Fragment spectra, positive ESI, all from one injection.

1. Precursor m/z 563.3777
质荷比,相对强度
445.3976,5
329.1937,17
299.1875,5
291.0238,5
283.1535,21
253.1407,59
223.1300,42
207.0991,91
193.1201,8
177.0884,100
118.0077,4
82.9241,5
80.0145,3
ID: Not annotated. RT = 5.5 min

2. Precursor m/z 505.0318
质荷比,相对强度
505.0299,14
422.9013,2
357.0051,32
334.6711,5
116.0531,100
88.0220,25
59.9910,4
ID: No confident match or formula. RT = 5.6 min

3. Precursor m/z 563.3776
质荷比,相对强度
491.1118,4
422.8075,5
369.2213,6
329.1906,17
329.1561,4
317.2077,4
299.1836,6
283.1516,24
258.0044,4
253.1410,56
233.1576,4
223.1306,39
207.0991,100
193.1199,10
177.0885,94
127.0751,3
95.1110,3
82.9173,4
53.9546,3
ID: Not annotated. RT = 5.6 min

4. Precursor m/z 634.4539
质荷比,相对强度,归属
422.9145,16,
335.2562,10,
334.6870,19,
334.6503,14,
291.2320,37,C19H31O2+
247.2059,22,C17H27O+
219.8838,8,
177.1127,33,C8H17O4+
165.0908,13,C10H13O2+
138.1013,9,
133.0861,76,C6H13O3+
89.0603,100,C4H9O2+
85.1018,22,C6H13+
82.9289,9,
71.0863,29,C5H11+
59.0902,6,
57.0707,11,C4H9+
ID: [M+NH4]+ of C33H60O10. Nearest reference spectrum Nonoxynol-9, CCCCCCCCCc1ccc(OCCOCCOCCOCCOCCOCCOCCOCCOCCO)cc1; the fit is partial, so an isomer is as likely. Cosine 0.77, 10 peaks. RT = 6.5 min

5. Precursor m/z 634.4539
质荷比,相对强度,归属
621.5734,9,
617.4196,9,
505.7815,8,
423.0332,9,
369.7452,8,
360.1642,8,
335.2560,8,
334.7459,31,
291.2318,42,C19H31O2+
247.2059,24,C17H27O+
209.1172,11,C12H17O3+
177.1123,32,C8H17O4+
165.0907,12,C10H13O2+
133.0861,89,C6H13O3+
131.0702,12,C6H11O3+
121.0648,11,C8H9O+
106.0339,8,
89.0603,100,C4H9O2+
87.0447,18,C4H7O2+
85.1018,17,C6H13+
71.0863,31,C5H11+
57.0707,11,C4H9+
ID: Formula C33H60O10, ion [M+NH4]+. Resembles Nonoxynol-9 (C(COCCOCCOCCOCCOCCOCCOCCO)OCCOc1ccc(CCCCCCCCC)cc1) but not peak for peak; possibly an isomer. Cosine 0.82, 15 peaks. RT = 6.5 min

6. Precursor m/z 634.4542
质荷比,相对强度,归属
617.4293,13,C33H61O10+ (NH3 lost)
447.3687,8,
439.9827,7,
364.8977,10,
334.8217,8,
334.7614,19,
334.7213,17,
291.2329,52,C19H31O2+
247.2058,27,C17H27O+
191.1068,9,C12H15O2+
177.1124,24,C8H17O4+
165.0911,19,C10H13O2+
147.0796,9,C10H11O+
133.0861,90,C6H13O3+
131.0704,9,C6H11O3+
121.0651,9,C8H9O+
112.0632,7,
89.0603,100,C4H9O2+
87.0443,11,C4H7O2+
85.1018,27,C6H13+
71.0862,34,C5H11+
57.0707,13,C4H9+
ID: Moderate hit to Nonoxynol-9, CCCCCCCCCc1ccc(OCCOCCOCCOCCOCCOCCOCCOCCOCCO)cc1; C33H60O10 as [M+NH4]+. The formula is firmer than the structure. (Benzenoids / Phenol ethers). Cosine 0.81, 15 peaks. RT = 6.5 min

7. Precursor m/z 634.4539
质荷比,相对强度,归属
617.4222,13,
549.9786,8,
507.3659,9,
505.0096,9,
423.0412,10,
335.2570,10,C21H35O3+
334.7745,26,
334.7373,8,
291.2317,55,C19H31O2+
250.9135,7,
247.2060,32,C17H27O+
177.1122,31,C8H17O4+
165.0911,17,C10H13O2+
147.0805,8,C10H11O+
133.0862,100,C6H13O3+
131.0707,8,C6H11O3+
121.0646,11,C8H9O+
89.0603,94,C4H9O2+
87.0448,22,C4H7O2+
85.1017,18,C6H13+
71.0863,31,C5H11+
57.0707,15,C4H9+
ID: Level 3: C33H60O10 | [M+NH4]+ | Nonoxynol-9 or isomer | CCCCCCCCCc1ccc(OCCOCCOCCOCCOCCOCCOCCOCCOCCO)cc1. Belongs to Benzenoids > Phenol ethers. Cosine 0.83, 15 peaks. RT = 6.5 min

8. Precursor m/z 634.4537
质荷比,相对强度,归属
617.4244,8,C33H61O10+ (NH3 lost)
334.7872,13,
334.7473,20,
310.1017,8,
291.2324,47,C19H31O2+ from *CCOCCOc1ccc(CCCCCCCCC)cc1
247.2056,22,C17H27O+ from *CCOc1ccc(CCCCCCCCC)cc1
177.1127,31,C8H17O4+ from *CCOCCOCCOCCO
165.0911,11,C10H13O2+
147.0804,8,C10H11O+
133.0859,92,C6H13O3+ from *CCOCCOCCO
131.8386,6,
131.0710,10,C6H11O3+
121.0653,11,C8H9O+
89.0603,100,C4H9O2+ from *CCOCCO
87.0446,20,C4H7O2+
85.1018,19,C6H13+ from *CCCCCC
82.8797,5,
71.0862,33,C5H11+ from *CCCCC
69.0359,5,
57.0707,14,C4H9+ from *CCCC
ID: [M+NH4]+, C33H60O10, c1cc(OCCOCCOCCOCCOCCOCCOCCOCCOCCO)ccc1CCCCCCCCC, Nonoxynol-9 [level 2]. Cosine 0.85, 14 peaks. RT = 6.6 min

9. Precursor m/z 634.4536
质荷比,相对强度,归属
617.4250,14,C33H61O10+ (NH3 lost)
502.2314,8,
406.4728,6,
335.2567,12,C21H35O3+ from *CCOCCOCCOc1ccc(CCCCCCCCC)cc1
334.7686,17,
334.7276,12,
291.2320,40,C19H31O2+ from *CCOCCOc1ccc(CCCCCCCCC)cc1
247.2061,24,C17H27O+ from *CCOc1ccc(CCCCCCCCC)cc1
209.1182,11,C12H17O3+
177.1124,21,C8H17O4+ from *CCOCCOCCOCCO
165.0910,17,C10H13O2+
147.0812,6,C10H11O+
133.0860,63,C6H13O3+ from *CCOCCOCCO
131.0704,7,C6H11O3+
121.0649,7,C8H9O+
105.9099,6,
89.0603,100,C4H9O2+ from *CCOCCO
87.0446,17,C4H7O2+
85.1017,25,C6H13+ from *CCCCCC
82.9279,6,
71.0862,27,C5H11+ from *CCCCC
57.0706,10,C4H9+ from *CCCC
ID: C33H60O10, seen as [M+NH4]+. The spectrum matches Nonoxynol-9, CCCCCCCCCc1ccc(OCCOCCOCCOCCOCCOCCOCCOCCOCCO)cc1 (MSI level 2). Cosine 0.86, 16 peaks. RT = 6.6 min

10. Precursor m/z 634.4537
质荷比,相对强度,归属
617.4266,12,C33H61O10+ (NH3 lost)
335.2590,14,C21H35O3+
334.7544,19,
291.2317,45,C19H31O2+
247.2062,22,C17H27O+
218.1404,7,
190.9813,7,
177.1124,29,C8H17O4+
165.0915,14,C10H13O2+
133.0860,89,C6H13O3+
131.0705,14,C6H11O3+
95.9344,6,
89.0603,100,C4H9O2+
87.0447,13,C4H7O2+
85.1017,21,C6H13+
82.9266,6,
82.9220,7,
74.1049,6,
71.0864,37,C5H11+
57.0707,11,C4H9+
ID: C33H60O10, [M+NH4]+: Nonoxynol-9 or an isomer (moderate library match). CCCCCCCCCc1ccc(OCCOCCOCCOCCOCCOCCOCCOCCOCCO)cc1. Class: Benzenoids / Phenol ethers. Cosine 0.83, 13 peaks. RT = 6.6 min

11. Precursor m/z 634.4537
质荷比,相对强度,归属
634.4589,8,C33H64NO10+ (precursor)
617.4260,8,C33H61O10+ (NH3 lost)
390.8053,6,
335.2591,10,C21H35O3+
334.8402,8,
334.7706,15,
334.7352,12,
334.6935,7,
320.8078,6,
291.2324,43,C19H31O2+
247.2050,28,C17H27O+
222.7602,6,
177.1123,21,C8H17O4+
165.0911,15,C10H13O2+
147.0802,7,C10H11O+
133.0861,80,C6H13O3+
121.0651,15,C8H9O+
89.0603,100,C4H9O2+
87.0446,20,C4H7O2+
85.1017,19,C6H13+
71.0864,23,C5H11+
57.0707,11,C4H9+
ID: C33H60O10, [M+NH4]+: Nonoxynol-9 or an isomer (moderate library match). CCCCCCCCCc1ccc(OCCOCCOCCOCCOCCOCCOCCOCCOCCO)cc1. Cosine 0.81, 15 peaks. RT = 6.6 min

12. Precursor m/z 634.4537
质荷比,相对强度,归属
617.4234,16,C33H61O10+ (NH3 lost)
335.2597,10,C21H35O3+ from *CCOCCOCCOc1ccc(CCCCCCCCC)cc1
334.8064,11,
334.7665,21,
334.7316,9,
291.2318,54,C19H31O2+ from *CCOCCOc1ccc(CCCCCCCCC)cc1
247.2060,28,C17H27O+ from *CCOc1ccc(CCCCCCCCC)cc1
209.1163,11,
177.1116,30,C8H17O4+ from *CCOCCOCCOCCO
175.0968,8,C8H15O4+
165.0911,12,C10H13O2+
133.0861,92,C6H13O3+ from *CCOCCOCCO
131.0707,10,C6H11O3+
126.1183,6,
121.8984,7,
121.0654,16,C8H9O+
89.0603,100,C4H9O2+ from *CCOCCO
87.0447,9,C4H7O2+
85.1017,15,C6H13+ from *CCCCCC
71.0863,34,C5H11+ from *CCCCC
61.0296,6,
57.0708,15,C4H9+ from *CCCC
ID: Level 2: Nonoxynol-9 | C33H60O10 | [M+NH4]+ | CCCCCCCCCc1ccc(OCCOCCOCCOCCOCCOCCOCCOCCOCCO)cc1. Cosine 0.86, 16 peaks. RT = 6.6 min

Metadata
Species: Phlox paniculata
Instrument: Orbitrap Fusion
Setting: botanical garden, adult live plants
Material: stem
Dataset: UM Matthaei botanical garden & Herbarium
